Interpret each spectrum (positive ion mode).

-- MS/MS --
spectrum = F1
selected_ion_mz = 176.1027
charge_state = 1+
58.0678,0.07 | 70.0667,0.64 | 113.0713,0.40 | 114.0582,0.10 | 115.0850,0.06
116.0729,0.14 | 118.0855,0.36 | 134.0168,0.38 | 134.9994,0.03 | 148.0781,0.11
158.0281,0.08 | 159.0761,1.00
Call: C6H13N3O3, seen as [M+H]+. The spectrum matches Citrulline, NC(=O)NCCCC(N)C(=O)O (MSI level 2). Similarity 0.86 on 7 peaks. It comes off at 23 s.
Peak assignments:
159.0761 C6H11N2O3+ (NH3 lost)
118.0855 C5H12NO2+ (*CCCC(N)C(=O)O)
113.0713 C5H9N2O+ (CH5NO2 lost)

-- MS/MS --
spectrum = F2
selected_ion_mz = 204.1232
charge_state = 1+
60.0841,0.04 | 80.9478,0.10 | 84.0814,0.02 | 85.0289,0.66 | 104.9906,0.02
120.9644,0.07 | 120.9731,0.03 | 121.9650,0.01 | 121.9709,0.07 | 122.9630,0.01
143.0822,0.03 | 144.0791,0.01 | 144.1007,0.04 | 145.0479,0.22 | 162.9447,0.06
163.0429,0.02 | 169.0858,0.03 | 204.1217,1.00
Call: The ion is C9H18NO4+. (p = 1.00). It comes off at 23 s.
Peak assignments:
204.1217 C9H18NO4+ precursor
169.0858 C9H13O3+ (H2O + NH3 lost)
144.1007 C7H14NO2+ (C2H4O2 lost)
85.0289 C4H5O2+

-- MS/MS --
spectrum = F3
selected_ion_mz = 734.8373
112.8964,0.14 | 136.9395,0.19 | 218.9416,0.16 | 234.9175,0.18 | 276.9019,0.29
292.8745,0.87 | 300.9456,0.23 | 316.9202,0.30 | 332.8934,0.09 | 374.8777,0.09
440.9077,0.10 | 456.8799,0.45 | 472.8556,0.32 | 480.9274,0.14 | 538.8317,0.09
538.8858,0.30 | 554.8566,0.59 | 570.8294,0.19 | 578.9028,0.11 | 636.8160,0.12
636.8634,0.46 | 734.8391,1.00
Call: No annotation. It comes off at 27 s.

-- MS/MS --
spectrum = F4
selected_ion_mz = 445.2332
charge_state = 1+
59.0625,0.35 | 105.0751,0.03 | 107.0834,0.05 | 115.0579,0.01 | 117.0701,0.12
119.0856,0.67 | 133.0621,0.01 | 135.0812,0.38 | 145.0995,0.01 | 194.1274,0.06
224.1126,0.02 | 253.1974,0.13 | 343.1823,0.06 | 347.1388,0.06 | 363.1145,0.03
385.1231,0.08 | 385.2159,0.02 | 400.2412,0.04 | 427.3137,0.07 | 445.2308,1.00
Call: The ion is C24H33N2O6+. This ion alone may not settle the call. (p = 0.97). It comes off at 34 s.
Peak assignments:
445.2308 C24H33N2O6+ precursor
347.1388 C21H19N2O3+ (C3H14O3 lost)
343.1823 C23H23N2O+
135.0812 C9H11O+
119.0856 C9H11+
117.0701 C9H9+

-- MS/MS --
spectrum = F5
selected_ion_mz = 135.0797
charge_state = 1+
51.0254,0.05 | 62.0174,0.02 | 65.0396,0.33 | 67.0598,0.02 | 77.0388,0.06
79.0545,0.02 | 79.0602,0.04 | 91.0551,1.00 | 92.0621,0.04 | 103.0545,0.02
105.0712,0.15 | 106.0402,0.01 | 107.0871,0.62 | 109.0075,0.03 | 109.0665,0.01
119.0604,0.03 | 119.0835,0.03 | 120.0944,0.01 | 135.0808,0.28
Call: Likely formula C9H10O ([M+H]+, ion C9H11O+). Class: Benzene and substituted derivatives. (p = 0.97). It comes off at 47 s.
Peak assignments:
135.0808 C9H11O+ precursor
105.0712 C8H9+ (CH2O lost)
91.0551 C7H7+ (C2H4O lost)
77.0388 C6H5+ (C3H6O lost)
65.0396 C5H5+ (C4H6O lost)
Ranked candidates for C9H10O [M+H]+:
0.10 3,4-Dimethylbenzaldehyde, Cc1ccc(C=O)cc1C
0.10 2,4-Dimethylbenzaldehyde, Cc1ccc(C=O)c(C)c1
0.80 none of these

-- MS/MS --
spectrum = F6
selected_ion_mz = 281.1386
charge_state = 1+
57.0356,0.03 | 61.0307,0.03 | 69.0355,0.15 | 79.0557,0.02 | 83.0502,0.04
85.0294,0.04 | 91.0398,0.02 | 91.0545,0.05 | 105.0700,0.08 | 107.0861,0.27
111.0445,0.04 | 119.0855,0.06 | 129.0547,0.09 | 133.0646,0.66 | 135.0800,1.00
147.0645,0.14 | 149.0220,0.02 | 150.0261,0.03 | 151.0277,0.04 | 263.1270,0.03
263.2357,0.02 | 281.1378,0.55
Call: The ion is C15H21O5+. (p = 0.99). It comes off at 48 s.
Peak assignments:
281.1378 C15H21O5+ precursor
147.0645 C6H11O4+
135.0800 C9H11O+
133.0646 C9H9O+
129.0547 C6H9O3+
119.0855 C9H11+
107.0861 C8H11+
105.0700 C8H9+
91.0545 C7H7+

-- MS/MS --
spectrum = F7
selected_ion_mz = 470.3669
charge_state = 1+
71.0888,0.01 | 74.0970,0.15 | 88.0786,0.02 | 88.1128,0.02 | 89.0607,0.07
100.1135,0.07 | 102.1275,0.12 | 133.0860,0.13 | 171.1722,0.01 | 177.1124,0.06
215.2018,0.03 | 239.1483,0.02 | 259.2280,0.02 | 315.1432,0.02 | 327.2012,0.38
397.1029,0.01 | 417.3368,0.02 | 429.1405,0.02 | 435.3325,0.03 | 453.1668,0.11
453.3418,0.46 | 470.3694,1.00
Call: The ion is C23H52NO8+. (p = 0.98). It comes off at 54 s.
Peak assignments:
470.3694 C23H52NO8+ precursor
453.3418 C23H49O8+ (NH3 lost)
435.3325 C23H47O7+ (H2O + NH3 lost)
327.2012 C14H31O8+
239.1483 C10H23O6+
215.2018 C13H27O2+
177.1124 C8H17O4+
133.0860 C6H13O3+
89.0607 C4H9O2+

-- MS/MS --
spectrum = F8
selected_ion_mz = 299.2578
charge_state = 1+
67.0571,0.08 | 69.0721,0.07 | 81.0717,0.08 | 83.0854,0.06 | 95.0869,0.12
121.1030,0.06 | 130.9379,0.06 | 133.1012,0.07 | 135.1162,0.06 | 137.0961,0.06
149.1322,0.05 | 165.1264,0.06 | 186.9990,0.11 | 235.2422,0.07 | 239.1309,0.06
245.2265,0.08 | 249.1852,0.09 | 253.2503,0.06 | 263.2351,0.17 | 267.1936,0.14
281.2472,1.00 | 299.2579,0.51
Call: Likely formula C18H34O3 ([M+H]+, ion C18H35O3+). (p = 0.94). It comes off at 56 s.
Peak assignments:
299.2579 C18H35O3+ precursor
281.2472 C18H33O2+ (H2O lost)
263.2351 C18H31O+ (2 H2O lost)
245.2265 C18H29+ (3 H2O lost)
235.2422 C17H31+ (CH2O2 + H2O lost)
149.1322 C11H17+
137.0961 C9H13O+
135.1162 C10H15+
133.1012 C10H13+
83.0854 C6H11+
Ranked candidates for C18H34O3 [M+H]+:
0.16 10-Oxooctadecanoic acid, CCCCCCCCC(=O)CCCCCCCCC(=O)O
0.07 FA 18:1+1O, CCCCCCCCC1OC1CCCCCCCC(=O)O
0.04 9-Oxooctadecanoic acid, CCCCCCCCCC(=O)CCCCCCCC(=O)O
0.04 8-oxo-octadecanoic acid, CCCCCCCCCCC(=O)CCCCCCC(=O)O
0.69 none of these

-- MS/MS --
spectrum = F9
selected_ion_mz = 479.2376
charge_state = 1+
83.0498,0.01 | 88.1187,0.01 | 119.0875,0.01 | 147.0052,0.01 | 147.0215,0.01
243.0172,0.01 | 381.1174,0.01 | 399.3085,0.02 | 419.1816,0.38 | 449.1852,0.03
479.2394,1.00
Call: The ion is C27H36NaO6+. Class: Steroids and steroid derivatives. (p = 0.96). It comes off at 62 s.
Peak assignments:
479.2394 C27H36NaO6+ precursor
419.1816 C24H28NaO5+ (C3H8O lost)

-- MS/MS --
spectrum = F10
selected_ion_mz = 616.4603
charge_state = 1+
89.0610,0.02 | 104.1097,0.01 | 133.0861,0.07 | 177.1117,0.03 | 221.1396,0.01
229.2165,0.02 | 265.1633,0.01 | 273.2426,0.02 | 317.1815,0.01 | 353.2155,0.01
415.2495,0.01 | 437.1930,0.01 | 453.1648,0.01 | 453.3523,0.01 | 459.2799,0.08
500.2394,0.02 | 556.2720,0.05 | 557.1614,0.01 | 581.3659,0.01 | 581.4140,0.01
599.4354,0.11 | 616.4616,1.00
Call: Likely formula C30H62O11 ([M+NH4]+, ion C30H66NO11+). (p = 0.97). It comes off at 65 s.
Peak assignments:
616.4616 C30H66NO11+ precursor
599.4354 C30H63O11+ (NH3 lost)
459.2799 C20H43O11+
273.2426 C16H33O3+
265.1633 C12H25O6+
229.2165 C14H29O2+
221.1396 C10H21O5+
177.1117 C8H17O4+
133.0861 C6H13O3+
Ranked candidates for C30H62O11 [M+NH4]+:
0.45 CCCCCCCCCCOCCOCCOCCOCCOCCOCCOCCOCCOCCOCCO
0.05 CCCCCCC(CCC)OCCOCCOCCOCCOCCOCCOCCOCCOCCOCCO
0.50 none of these

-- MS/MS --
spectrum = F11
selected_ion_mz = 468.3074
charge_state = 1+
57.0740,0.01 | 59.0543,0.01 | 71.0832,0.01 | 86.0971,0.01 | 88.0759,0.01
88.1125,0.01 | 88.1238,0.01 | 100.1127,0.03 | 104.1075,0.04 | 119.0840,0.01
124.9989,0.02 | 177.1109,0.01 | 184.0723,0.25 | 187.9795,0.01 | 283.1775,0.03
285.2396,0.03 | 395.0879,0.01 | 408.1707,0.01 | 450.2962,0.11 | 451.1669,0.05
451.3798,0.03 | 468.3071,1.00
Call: lysophosphatidylcholine; LPC 14:0; C22H46NO7P; [M+H]+. It comes off at 69 s.
Peak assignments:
468.3071 C22H47NO7P+ precursor
450.2962 C22H45NO6P+ (H2O lost)
184.0723 C5H15NO4P+
124.9989 C2H6O4P+
104.1075 C5H14NO+
100.1127 C6H14N+
88.1125 C5H14N+

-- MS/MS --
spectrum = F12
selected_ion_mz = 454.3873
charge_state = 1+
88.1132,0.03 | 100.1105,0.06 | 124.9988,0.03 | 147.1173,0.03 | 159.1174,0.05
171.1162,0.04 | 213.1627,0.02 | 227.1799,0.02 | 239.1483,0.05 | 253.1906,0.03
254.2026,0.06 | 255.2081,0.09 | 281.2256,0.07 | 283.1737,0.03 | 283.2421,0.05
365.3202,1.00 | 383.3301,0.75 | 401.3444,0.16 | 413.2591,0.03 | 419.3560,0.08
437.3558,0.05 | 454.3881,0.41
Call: Likely formula C27H48O4 ([M+NH4]+, ion C27H52NO4+). Class: Steroids and steroid derivatives. (p = 0.94). It comes off at 71 s.
Peak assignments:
454.3881 C27H52NO4+ precursor
401.3444 C27H45O2+ (2 H2O + NH3 lost)
383.3301 C27H43O+ (H9NO3 lost)
365.3202 C27H41+ (H11NO4 lost)
159.1174 C12H15+
Ranked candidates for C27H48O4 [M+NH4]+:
0.11 5beta-cholestane-3alpha,7alpha,12alpha,26-tetrol, CC(CO)CCCC(C)C1CCC2C3C(O)CC4CC(O)CCC4(C)C3CC(O)C12C
0.09 Cholestane-3,7,12,25-tetrol, CC(CCCC(C)(C)O)C1CCC2C3C(O)CC4CC(O)CCC4(C)C3CC(O)C12C
0.07 5beta-Cholestane-3alpha,7alpha,12alpha,23-tetrol, CC(C)CC(O)CC(C)C1CCC2C3C(O)CC4CC(O)CCC4(C)C3CC(O)C12C
0.04 5beta-cholestane-3alpha,7alpha,12alpha,24-tetrol, CC(C)C(O)CCC(C)C1CCC2C3C(O)CC4CC(O)CCC4(C)C3CC(O)C12C
0.69 none of these

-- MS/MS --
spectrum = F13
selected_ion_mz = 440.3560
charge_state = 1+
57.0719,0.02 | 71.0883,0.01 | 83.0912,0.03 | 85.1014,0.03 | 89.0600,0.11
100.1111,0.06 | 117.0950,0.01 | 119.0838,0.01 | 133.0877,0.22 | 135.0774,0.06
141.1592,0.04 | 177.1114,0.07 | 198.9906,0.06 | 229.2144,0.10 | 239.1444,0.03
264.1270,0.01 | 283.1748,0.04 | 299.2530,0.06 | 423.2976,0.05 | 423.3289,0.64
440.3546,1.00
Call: The ion is C22H50NO7+. (p = 0.97). It comes off at 73 s.
Peak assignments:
440.3546 C22H50NO7+ precursor
423.3289 C22H47O7+ (NH3 lost)
283.1748 C12H27O7+
229.2144 C14H29O2+
177.1114 C8H17O4+
89.0600 C4H9O2+
85.1014 C6H13+

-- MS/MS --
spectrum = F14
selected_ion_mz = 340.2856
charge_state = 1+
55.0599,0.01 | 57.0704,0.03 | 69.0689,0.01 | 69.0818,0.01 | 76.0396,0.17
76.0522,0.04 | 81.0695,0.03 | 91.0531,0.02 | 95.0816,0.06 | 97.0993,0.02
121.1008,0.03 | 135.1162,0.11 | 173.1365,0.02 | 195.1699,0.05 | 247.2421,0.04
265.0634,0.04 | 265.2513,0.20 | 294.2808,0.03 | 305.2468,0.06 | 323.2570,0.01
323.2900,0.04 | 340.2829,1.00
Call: The ion is C20H38NO3+. (p = 1.00). It comes off at 76 s.
Peak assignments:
340.2829 C20H38NO3+ precursor
323.2570 C20H35O3+ (NH3 lost)
305.2468 C20H33O2+ (H2O + NH3 lost)
294.2808 C19H36NO+ (CH2O2 lost)
265.2513 C18H33O+ (C2H5NO2 lost)
247.2421 C18H31+ (C2H7NO3 lost)
135.1162 C10H15+
121.1008 C9H13+
91.0531 C7H7+
81.0695 C6H9+
76.0396 C2H6NO2+
69.0689 C5H9+
57.0704 C4H9+

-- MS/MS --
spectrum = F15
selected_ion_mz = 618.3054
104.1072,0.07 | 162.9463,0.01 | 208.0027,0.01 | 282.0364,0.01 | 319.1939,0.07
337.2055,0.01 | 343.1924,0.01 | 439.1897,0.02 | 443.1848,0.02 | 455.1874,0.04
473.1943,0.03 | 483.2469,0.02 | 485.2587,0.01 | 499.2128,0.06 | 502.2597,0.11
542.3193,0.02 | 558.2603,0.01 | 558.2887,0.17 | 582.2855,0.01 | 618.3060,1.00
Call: No annotation. It comes off at 84 s.

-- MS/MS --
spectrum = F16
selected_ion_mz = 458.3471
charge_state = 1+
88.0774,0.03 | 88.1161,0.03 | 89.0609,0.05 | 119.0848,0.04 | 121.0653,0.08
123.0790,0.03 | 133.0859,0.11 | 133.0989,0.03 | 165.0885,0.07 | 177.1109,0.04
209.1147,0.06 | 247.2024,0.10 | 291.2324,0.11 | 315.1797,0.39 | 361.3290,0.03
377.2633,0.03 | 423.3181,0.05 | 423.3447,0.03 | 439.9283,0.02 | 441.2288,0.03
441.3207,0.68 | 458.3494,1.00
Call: Likely formula C25H44O6 ([M+NH4]+, ion C25H48NO6+). Class: Benzene and substituted derivatives. (p = 0.97). It comes off at 89 s.
Peak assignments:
458.3494 C25H48NO6+ precursor
441.3207 C25H45O6+ (NH3 lost)
315.1797 C16H27O6+
121.0653 C8H9O+
119.0848 C9H11+
Ranked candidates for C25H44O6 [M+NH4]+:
0.50 CCCCCCC(C)(C)c1ccc(OCCOCCOCCOCCOCCO)cc1
0.06 CCCCCCCCCc1ccc(OCCOCCOCCOCCOCCO)cc1
0.04 CCC(C)CCC(CC)c1ccc(OCCOCCOCCOCCOCCO)cc1
0.04 CCCCCC(C)(CC)c1ccc(OCCOCCOCCOCCOCCO)cc1
0.36 none of these

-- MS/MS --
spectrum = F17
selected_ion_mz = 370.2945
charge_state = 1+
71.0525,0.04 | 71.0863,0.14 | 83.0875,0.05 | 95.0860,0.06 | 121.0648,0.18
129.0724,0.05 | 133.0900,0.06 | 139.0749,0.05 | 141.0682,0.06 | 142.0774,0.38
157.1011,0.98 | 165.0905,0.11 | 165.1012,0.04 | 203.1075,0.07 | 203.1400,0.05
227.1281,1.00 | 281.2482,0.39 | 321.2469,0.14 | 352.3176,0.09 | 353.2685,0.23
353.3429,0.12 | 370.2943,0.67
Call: Likely formula C21H36O4 ([M+NH4]+, ion C21H40NO4+). (p = 0.95). It comes off at 93 s.
Peak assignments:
370.2943 C21H40NO4+ precursor
353.2685 C21H37O4+ (NH3 lost)
281.2482 C18H33O2+ (C3H7NO2 lost)
227.1281 C12H19O4+
203.1075 C13H15O2+
165.0905 C10H13O2+
157.1011 C12H13+
139.0749 C8H11O2+
121.0648 C8H9O+
95.0860 C7H11+
71.0863 C5H11+
Ranked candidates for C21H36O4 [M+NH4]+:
0.38 CCCCCCC(C)(C)c1ccc(OCCOCCOCCO)cc1
0.62 none of these

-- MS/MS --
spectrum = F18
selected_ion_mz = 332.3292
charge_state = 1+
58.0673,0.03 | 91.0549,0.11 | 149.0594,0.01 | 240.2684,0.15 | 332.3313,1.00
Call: [M]+ of C23H42N: Benzyl-dimethyl-tetradecylammonium, CCCCCCCCCCCCCC[N+](C)(C)Cc1ccccc1, or an isomer much like it. (p = 0.96). It comes off at 98 s.
Peak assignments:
332.3313 C23H42N+ precursor
240.2684 C16H34N+ (C7H8 lost)
91.0549 C7H7+
Ranked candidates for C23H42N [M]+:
0.96 Benzyl-dimethyl-tetradecylammonium, CCCCCCCCCCCCCC[N+](C)(C)Cc1ccccc1
0.04 none of these

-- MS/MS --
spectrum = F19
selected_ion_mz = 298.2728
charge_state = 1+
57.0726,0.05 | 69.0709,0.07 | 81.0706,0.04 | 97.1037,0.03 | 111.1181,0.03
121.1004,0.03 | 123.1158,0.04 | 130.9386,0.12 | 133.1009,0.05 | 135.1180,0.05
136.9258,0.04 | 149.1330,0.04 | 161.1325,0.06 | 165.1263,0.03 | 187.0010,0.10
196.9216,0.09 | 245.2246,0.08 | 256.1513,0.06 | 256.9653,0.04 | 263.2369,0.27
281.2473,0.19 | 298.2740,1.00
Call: The ion is C18H36NO2+. (p = 0.91). It comes off at 114 s.
Peak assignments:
298.2740 C18H36NO2+ precursor
281.2473 C18H33O2+ (NH3 lost)
263.2369 C18H31O+ (H2O + NH3 lost)
245.2246 C18H29+ (2 H2O + NH3 lost)
161.1325 C12H17+
149.1330 C11H17+
135.1180 C10H15+
133.1009 C10H13+
123.1158 C9H15+
121.1004 C9H13+
111.1181 C8H15+
81.0706 C6H9+
69.0709 C5H9+

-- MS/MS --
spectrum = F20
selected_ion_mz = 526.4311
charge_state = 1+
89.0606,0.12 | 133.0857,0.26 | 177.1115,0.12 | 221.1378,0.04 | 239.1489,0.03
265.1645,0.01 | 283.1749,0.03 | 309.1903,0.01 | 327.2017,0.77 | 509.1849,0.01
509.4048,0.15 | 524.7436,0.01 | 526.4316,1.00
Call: Likely formula C27H56O8 ([M+NH4]+, ion C27H60NO8+). (p = 0.92). It comes off at 118 s.
Peak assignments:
526.4316 C27H60NO8+ precursor
509.4048 C27H57O8+ (NH3 lost)
327.2017 C14H31O8+
283.1749 C12H27O7+

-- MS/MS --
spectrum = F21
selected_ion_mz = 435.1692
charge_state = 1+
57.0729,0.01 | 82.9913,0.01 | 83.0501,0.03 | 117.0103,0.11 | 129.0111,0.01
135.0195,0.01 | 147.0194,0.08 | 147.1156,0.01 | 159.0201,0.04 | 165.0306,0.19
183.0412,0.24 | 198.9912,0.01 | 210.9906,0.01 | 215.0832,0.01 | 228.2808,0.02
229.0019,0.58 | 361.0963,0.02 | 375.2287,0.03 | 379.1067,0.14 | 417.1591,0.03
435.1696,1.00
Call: Likely formula C19H32O7P2 ([M+H]+, ion C19H33O7P2+). (p = 0.95). It comes off at 119 s.
Peak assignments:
435.1696 C19H33O7P2+ precursor
417.1591 C19H31O6P2+ (H2O lost)
379.1067 C15H25O7P2+ (C4H8 lost)
229.0019 C5H11O6P2+
165.0306 C5H10O4P+
159.0201 C6H8O3P+
147.0194 C5H8O3P+
83.0501 C5H7O+
Ranked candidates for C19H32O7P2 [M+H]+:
0.20 CC(C)(C)c1ccc(OP2OCC(CO)(COP(O)O)CO2)c(C(C)(C)C)c1 (in silico)
0.80 none of these

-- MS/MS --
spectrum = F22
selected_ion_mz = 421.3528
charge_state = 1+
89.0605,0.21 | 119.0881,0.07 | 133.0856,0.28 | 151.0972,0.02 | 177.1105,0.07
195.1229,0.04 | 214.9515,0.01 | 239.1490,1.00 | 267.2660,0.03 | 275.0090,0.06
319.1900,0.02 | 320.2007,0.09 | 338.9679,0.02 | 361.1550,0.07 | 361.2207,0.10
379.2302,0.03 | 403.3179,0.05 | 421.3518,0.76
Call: Likely formula C23H48O6 ([M+H]+, ion C23H49O6+). (p = 0.93). It comes off at 125 s.
Peak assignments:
421.3518 C23H49O6+ precursor
239.1490 C10H23O6+
Ranked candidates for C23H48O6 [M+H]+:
0.08 2-[2-[2-[2-(2-tridecoxyethoxy)ethoxy]ethoxy]ethoxy]ethanol, CCCCCCCCCCCCCOCCOCCOCCOCCOCCO
0.04 CCCCCCCCCCCC(C)OCCOCCOCCOCCOCCO (in silico)
0.88 none of these

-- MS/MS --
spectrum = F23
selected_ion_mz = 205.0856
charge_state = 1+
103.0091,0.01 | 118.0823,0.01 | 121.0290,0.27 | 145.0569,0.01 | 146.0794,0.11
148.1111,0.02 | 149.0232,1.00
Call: The ion is C12H13O3+. (p = 0.99). It comes off at 137 s.
Peak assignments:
149.0232 C8H5O3+ (C4H8 lost)
121.0290 C7H5O2+ (C5H8O lost)
Ranked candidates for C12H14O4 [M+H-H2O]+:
0.29 Diethyl phthalate, CCOC(=O)c1ccccc1C(=O)OCC
0.71 none of these

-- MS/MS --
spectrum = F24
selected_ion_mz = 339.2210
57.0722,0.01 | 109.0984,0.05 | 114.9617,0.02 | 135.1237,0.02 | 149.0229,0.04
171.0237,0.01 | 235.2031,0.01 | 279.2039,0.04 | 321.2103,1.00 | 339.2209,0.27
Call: Not annotated. It comes off at 144 s.

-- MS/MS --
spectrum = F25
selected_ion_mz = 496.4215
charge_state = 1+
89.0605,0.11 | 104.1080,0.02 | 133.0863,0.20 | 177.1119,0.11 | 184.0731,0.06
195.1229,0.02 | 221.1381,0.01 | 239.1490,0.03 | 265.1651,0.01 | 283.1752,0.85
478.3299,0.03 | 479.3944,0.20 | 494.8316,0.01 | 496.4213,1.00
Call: Likely formula C26H54O7 ([M+NH4]+, ion C26H58NO7+). (p = 0.99). It comes off at 145 s.
Peak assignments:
496.4213 C26H58NO7+ precursor
479.3944 C26H55O7+ (NH3 lost)
283.1752 C12H27O7+
Ranked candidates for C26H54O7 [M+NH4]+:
0.30 3,6,9,12,15,18-Hexaoxadotriacontan-1-ol, CCCCCCCCCCCCCCOCCOCCOCCOCCOCCOCCO
0.07 CCCCCCCCCCCCC(C)OCCOCCOCCOCCOCCOCCO (in silico)
0.63 none of these

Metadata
Sample origin: Ovis aries
Material: plasma
Dose: none
Treatment: untreated control
Title: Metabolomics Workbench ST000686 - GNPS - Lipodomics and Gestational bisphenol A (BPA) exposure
Tags: Metabolomics Workbench, ST000686, MS analysis
